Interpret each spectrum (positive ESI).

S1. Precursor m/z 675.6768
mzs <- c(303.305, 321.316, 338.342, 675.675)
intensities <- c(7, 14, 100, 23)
annotation <- c("C22H39+", "C22H41O+", "C22H44NO+", "C44H87N2O2+ (precursor)")
Interpretation: The ion is C44H87N2O2+. Class: Fatty Acyls. Retention time: 277 s.

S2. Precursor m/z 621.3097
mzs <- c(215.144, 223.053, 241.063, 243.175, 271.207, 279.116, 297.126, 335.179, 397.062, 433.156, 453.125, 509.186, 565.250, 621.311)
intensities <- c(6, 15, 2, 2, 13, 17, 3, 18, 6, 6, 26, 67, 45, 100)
annotation <- c("C15H19O+", "C11H12O3P+", NA, NA, "C19H27O+", NA, NA, NA, "C17H19O7P2+", "C19H31O7P2+ (loss of C14H20)", "C21H27O7P2+ (loss of C12H24)", "C25H35O7P2+ (loss of C8H16)", "C29H43O7P2+ (loss of C4H8)", "C33H51O7P2+ (precursor)")
Interpretation: Ion C33H51O7P2+, likely [M+H]+ of C33H50O7P2; structure open. Class: Benzene and substituted derivatives. Retention time: 287 s.
Ranked candidates for C33H50O7P2 [M+H]+: CC(C)(C)c1ccc(OP2OCC3(CO2)COP(=O)(Oc2ccc(C(C)(C)C)cc2C(C)(C)C)OC3)c(C(C)(C)C)c1 (0.30); CC(C)(C)c1ccc(OP2(=O)OCC3(CO2)COP(=O)(c2ccc(C(C)(C)C)cc2C(C)(C)C)OC3)c(C(C)(C)C)c1 (in silico) (0.04); not listed (0.66)

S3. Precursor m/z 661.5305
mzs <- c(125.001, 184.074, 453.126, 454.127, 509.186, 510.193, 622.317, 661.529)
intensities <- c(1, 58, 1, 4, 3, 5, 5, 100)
annotation <- c(NA, "C5H15NO4P+", NA, NA, NA, NA, NA, "C36H74N2O6P+ (precursor)")
Interpretation: sphingomyelin; SM 31:1;O2; C36H73N2O6P; [M+H]+. Sum composition; the individual chains are not resolved. Retention time: 289 s.

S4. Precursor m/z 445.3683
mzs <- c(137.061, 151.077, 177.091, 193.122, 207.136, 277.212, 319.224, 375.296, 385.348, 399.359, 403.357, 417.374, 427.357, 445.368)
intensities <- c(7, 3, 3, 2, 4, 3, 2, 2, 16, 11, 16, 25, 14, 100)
annotation <- c("C8H9O2+", NA, "C11H13O2+", "C12H17O2+", NA, NA, NA, NA, "C27H45O+ (loss of C2H4O2)", NA, "C27H47O2+ (loss of C2H2O)", "C28H49O2+ (loss of CO)", "C29H47O2+ (loss of H2O)", "C29H49O3+ (precursor)")
Interpretation: The ion is C29H49O3+. Retention time: 302 s.

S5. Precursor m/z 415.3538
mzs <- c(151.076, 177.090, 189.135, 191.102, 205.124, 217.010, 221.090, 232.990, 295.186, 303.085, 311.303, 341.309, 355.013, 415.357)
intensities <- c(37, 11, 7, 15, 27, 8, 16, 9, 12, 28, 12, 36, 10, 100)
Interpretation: No annotation. Retention time: 310 s.

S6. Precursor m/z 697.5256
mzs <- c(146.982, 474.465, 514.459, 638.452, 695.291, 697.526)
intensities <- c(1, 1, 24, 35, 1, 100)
annotation <- c(NA, NA, NA, "C34H66NNaO6P+ (loss of C3H9N)", NA, "C37H75N2NaO6P+ (precursor)")
Interpretation: [M+Na]+ of SM 32:1;O2, C37H75N2O6P. Retention time: 313 s.

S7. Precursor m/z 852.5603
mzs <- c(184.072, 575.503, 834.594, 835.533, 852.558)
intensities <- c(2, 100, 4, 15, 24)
annotation <- c(NA, "C37H67O4+", NA, "C43H80O13P+ (loss of NH3)", "C43H83NO13P+ (precursor)")
Interpretation: Level 3: PI 34:2 | C43H79O13P | [M+NH4]+. Sum composition; the individual chains are not resolved. Retention time: 318 s.

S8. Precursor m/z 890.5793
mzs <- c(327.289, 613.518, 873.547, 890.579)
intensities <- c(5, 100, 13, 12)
annotation <- c("C20H39O3+", "C40H69O4+", "C46H82O13P+ (loss of NH3)", "C46H85NO13P+ (precursor)")
Interpretation: Ion C46H85NO13P+, likely [M+NH4]+ of C46H81O13P; structure open. Class: Glycerophospholipids. Retention time: 337 s.

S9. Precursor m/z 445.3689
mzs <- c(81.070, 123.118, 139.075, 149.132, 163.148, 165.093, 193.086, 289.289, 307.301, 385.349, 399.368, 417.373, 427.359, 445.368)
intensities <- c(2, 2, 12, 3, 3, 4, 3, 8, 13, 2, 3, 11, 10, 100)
annotation <- c("C6H9+", NA, "C8H11O2+", "C11H17+", "C12H19+", NA, "C11H13O3+", "C21H37+ (loss of C8H12O3)", "C21H39O+ (loss of C8H10O2)", "C27H45O+ (loss of C2H4O2)", NA, "C28H49O2+ (loss of CO)", "C29H47O2+ (loss of H2O)", "C29H49O3+ (precursor)")
Interpretation: The ion is C29H49O3+. Retention time: 340 s.

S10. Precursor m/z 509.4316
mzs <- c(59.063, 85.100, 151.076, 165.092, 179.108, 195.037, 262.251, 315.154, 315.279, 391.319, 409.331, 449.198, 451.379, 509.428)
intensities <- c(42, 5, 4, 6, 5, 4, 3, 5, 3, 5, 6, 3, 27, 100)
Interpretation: Not annotated. Retention time: 342 s.

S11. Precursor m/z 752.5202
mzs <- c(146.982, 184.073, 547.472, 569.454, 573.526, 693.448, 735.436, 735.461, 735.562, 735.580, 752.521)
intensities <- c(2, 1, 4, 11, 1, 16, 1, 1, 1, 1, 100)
annotation <- c("C2H5NaO4P+", NA, NA, NA, NA, "C37H67NaO8P+ (loss of C3H9N)", NA, NA, NA, NA, "C40H76NNaO8P+ (precursor)")
Interpretation: Ion C40H76NNaO8P+, likely [M+Na]+ of C40H76NO8P; structure open. Class: Glycerophospholipids. Retention time: 343 s.

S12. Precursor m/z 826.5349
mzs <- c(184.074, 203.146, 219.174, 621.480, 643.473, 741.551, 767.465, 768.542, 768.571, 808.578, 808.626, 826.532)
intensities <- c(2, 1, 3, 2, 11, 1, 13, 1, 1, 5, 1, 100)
annotation <- c(NA, NA, "C15H23O+", NA, NA, NA, "C43H69NaO8P+ (loss of C3H9N)", NA, NA, NA, NA, "C46H78NNaO8P+ (precursor)")
Interpretation: Ion C46H78NNaO8P+, likely [M+Na]+ of C46H78NO8P; structure open. Class: Glycerophospholipids. Retention time: 344 s.

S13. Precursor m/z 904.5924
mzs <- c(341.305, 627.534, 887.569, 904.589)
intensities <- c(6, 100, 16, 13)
annotation <- c("C21H41O3+", "C41H71O4+", "C47H84O13P+ (loss of NH3)", "C47H87NO13P+ (precursor)")
Interpretation: Ion C47H87NO13P+, likely [M+NH4]+ of C47H83O13P; structure open. Class: Glycerophospholipids. Retention time: 355 s.

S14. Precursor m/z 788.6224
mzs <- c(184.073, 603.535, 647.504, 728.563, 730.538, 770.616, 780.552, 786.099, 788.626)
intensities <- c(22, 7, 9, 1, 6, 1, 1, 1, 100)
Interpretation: No annotation. Retention time: 360 s.

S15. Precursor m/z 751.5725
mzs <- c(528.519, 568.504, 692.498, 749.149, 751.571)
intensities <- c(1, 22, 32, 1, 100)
annotation <- c(NA, NA, "C38H72NNaO6P+ (loss of C3H9N)", NA, "C41H81N2NaO6P+ (precursor)")
Interpretation: [M+Na]+ of SM 36:2;O2, C41H81N2O6P. Retention time: 366 s.

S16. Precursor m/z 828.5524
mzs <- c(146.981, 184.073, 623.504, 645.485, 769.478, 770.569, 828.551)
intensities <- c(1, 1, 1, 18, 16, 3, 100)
annotation <- c(NA, NA, NA, NA, "C43H71NaO8P+ (loss of C3H9N)", NA, "C46H80NNaO8P+ (precursor)")
Interpretation: Ion C46H80NNaO8P+, likely [M+Na]+ of C46H80NO8P; structure open. Class: Glycerophospholipids. Retention time: 367 s.

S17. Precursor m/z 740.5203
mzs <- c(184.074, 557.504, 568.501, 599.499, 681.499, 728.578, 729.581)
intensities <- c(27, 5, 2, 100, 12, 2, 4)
annotation <- c("C5H15NO4P+", "C34H70O3P+ (loss of C7H5NO5)", NA, NA, NA, NA, NA)
Interpretation: The ion is C41H75NO8P+. Class: Glycerophospholipids. Retention time: 369 s.

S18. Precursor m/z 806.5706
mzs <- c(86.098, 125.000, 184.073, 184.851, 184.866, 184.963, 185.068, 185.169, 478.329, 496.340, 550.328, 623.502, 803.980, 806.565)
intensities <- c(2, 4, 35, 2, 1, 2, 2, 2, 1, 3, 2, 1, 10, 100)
annotation <- c(NA, "C2H6O4P+", "C5H15NO4P+", NA, NA, NA, NA, NA, NA, NA, "C30H49NO6P+", NA, NA, "C46H81NO8P+ (precursor)")
Interpretation: Level 3: PC 38:6 | C46H80NO8P | [M+H]+. Retention time: 372 s.

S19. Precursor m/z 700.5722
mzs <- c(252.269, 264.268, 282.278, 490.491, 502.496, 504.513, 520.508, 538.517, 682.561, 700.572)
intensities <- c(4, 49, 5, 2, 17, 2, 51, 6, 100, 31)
annotation <- c(NA, "C18H34N+", "C18H36NO+", NA, "C34H64NO+ (loss of C6H14O7)", NA, "C34H66NO2+ (loss of C6H12O6)", "C34H68NO3+ (loss of C6H10O5)", "C40H76NO7+ (loss of H2O)", "C40H78NO8+ (precursor)")
Interpretation: HexCer 18:1;O2/16:0, C40H77NO8, [M+H]+; hexosylceramide by its class-specific fragments. Retention time: 373 s.

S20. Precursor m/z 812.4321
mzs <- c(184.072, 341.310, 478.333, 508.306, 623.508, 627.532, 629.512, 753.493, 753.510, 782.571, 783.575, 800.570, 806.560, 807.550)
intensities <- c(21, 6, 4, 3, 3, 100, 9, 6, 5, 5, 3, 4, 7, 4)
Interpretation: Unassigned. Retention time: 374 s.

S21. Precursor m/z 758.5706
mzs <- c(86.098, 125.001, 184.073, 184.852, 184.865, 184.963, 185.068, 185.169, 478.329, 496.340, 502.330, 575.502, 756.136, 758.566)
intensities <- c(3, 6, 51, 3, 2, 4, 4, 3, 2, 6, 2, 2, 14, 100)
annotation <- c(NA, "C2H6O4P+", "C5H15NO4P+", NA, NA, NA, NA, NA, NA, "C24H51NO7P+", "C26H49NO6P+", "C37H67O4+ (loss of C5H14NO4P)", NA, "C42H81NO8P+ (precursor)")
Interpretation: phosphatidylcholine; PC 34:2; C42H80NO8P; [M+H]+. Only the total of carbons and double bonds is known. Retention time: 379 s.

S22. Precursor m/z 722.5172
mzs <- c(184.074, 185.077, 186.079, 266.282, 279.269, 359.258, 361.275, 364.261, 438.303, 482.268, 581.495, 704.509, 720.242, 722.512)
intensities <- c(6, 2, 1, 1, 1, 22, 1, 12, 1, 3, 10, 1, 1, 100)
annotation <- c("C5H15NO4P+", NA, NA, NA, "C19H35O+", "C23H35O3+", "C23H37O3+", "C18H39NO4P+", NA, "C25H41NO6P+", "C39H65O3+ (loss of C2H8NO4P)", NA, NA, "C41H73NO7P+ (precursor)")
Interpretation: The ion is C41H73NO7P+. Class: Glycerophospholipids. Retention time: 386 s.

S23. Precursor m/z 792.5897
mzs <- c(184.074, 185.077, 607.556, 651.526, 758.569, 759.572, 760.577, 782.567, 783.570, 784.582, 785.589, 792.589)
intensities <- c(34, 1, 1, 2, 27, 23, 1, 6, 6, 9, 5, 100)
annotation <- c("C5H15NO4P+", NA, NA, NA, NA, NA, NA, NA, NA, NA, NA, "C46H83NO7P+ (precursor)")
Interpretation: [M+H]+ of PC O-38:6, C46H82NO7P (rule-based lipid annotation). Retention time: 387 s.

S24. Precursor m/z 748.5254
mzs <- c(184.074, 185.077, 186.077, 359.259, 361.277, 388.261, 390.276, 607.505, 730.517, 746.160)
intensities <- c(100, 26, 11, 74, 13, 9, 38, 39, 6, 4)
annotation <- c("C5H15NO4P+", NA, NA, "C23H35O3+", "C26H35N+•", NA, "C20H41NO4P+", NA, "C43H73NO6P+ (loss of H2O)", NA)
Interpretation: The ion is C43H75NO7P+. Class: Glycerophospholipids. Retention time: 389 s.

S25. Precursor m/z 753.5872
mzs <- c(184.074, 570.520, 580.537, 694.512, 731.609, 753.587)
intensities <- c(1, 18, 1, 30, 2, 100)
annotation <- c(NA, NA, NA, "C38H74NNaO6P+ (loss of C3H9N)", NA, "C41H83N2NaO6P+ (precursor)")
Interpretation: [M+Na]+ of SM 36:1;O2, C41H83N2O6P. Retention time: 397 s.

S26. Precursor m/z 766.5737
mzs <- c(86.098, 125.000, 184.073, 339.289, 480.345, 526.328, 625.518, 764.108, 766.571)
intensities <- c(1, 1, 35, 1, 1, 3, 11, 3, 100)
annotation <- c(NA, "C2H6O4P+", "C5H15NO4P+", NA, NA, "C28H49NO6P+", NA, NA, "C44H81NO7P+ (precursor)")
Interpretation: ether phosphatidylcholine; PC O-36:5; C44H80NO7P; [M+H]+. Only the total of carbons and double bonds is known. Retention time: 397 s.

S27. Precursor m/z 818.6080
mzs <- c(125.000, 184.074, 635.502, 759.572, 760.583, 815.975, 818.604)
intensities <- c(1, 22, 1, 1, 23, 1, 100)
annotation <- c(NA, "C5H15NO4P+", NA, NA, "C46H81O6P+•", NA, "C48H85NO7P+ (precursor)")
Interpretation: ether phosphatidylcholine; PC O-40:7; C48H84NO7P; [M+H]+. Sum composition; the individual chains are not resolved. Retention time: 403 s.

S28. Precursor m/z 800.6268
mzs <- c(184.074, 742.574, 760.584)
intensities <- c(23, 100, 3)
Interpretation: No annotation. Retention time: 406 s.

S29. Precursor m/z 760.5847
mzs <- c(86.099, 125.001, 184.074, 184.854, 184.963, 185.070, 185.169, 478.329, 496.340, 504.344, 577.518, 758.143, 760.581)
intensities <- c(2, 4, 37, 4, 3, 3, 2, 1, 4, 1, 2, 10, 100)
annotation <- c(NA, "C2H6O4P+", "C5H15NO4P+", NA, NA, NA, NA, NA, "C24H51NO7P+", NA, "C37H69O4+ (loss of C5H14NO4P)", NA, "C42H83NO8P+ (precursor)")
Interpretation: phosphatidylcholine; PC 34:1; C42H82NO8P; [M+H]+. Sum composition; the individual chains are not resolved. Retention time: 407 s.

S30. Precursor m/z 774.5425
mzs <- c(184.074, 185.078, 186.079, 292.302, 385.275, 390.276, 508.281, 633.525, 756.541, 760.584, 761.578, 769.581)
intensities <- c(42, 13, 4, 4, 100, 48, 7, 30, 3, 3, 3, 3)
annotation <- c("C5H15NO4P+", NA, NA, "C20H38N+", "C25H37O3+", "C20H41NO4P+", "C27H43NO6P+", "C43H69O3+ (loss of C2H8NO4P)", NA, NA, NA, NA)
Interpretation: The ion is C45H77NO7P+. Class: Glycerophospholipids. Retention time: 407 s.

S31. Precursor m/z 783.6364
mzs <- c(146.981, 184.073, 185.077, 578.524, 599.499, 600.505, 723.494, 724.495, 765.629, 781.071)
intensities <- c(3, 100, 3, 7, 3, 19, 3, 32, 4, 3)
annotation <- c(NA, "C5H15NO4P+", NA, "C33H73NO4P+", NA, NA, NA, NA, NA, NA)
Interpretation: Ion C45H88N2O6P+, likely [M+H]+ of C45H87N2O6P; structure open. Class: Sphingolipids. Retention time: 410 s.

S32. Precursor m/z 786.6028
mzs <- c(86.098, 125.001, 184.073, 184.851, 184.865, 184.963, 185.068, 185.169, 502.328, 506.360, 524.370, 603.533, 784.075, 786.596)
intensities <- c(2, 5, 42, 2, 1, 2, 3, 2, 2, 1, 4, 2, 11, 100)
annotation <- c(NA, "C2H6O4P+", "C5H15NO4P+", NA, NA, NA, NA, NA, NA, NA, "C26H55NO7P+", NA, NA, "C44H85NO8P+ (precursor)")
Interpretation: [M+H]+ of PC 36:2, C44H84NO8P (rule-based lipid annotation). Sum composition; the individual chains are not resolved. Retention time: 417 s.

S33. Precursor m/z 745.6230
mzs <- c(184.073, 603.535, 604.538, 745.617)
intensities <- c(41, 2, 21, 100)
annotation <- c("C5H15NO4P+", NA, NA, "C42H86N2O6P+ (precursor)")
Interpretation: Fragments are those of a sphingomyelin. Mass fits SM 37:1;O2, C42H85N2O6P, as [M+H]+. Sum composition; the individual chains are not resolved. Retention time: 419 s.

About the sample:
Organism or sample type: Homo sapiens
Method: positive mode QTOF
Clinical group: bipolar disorder (type I)
Material: fasted plasma
Study: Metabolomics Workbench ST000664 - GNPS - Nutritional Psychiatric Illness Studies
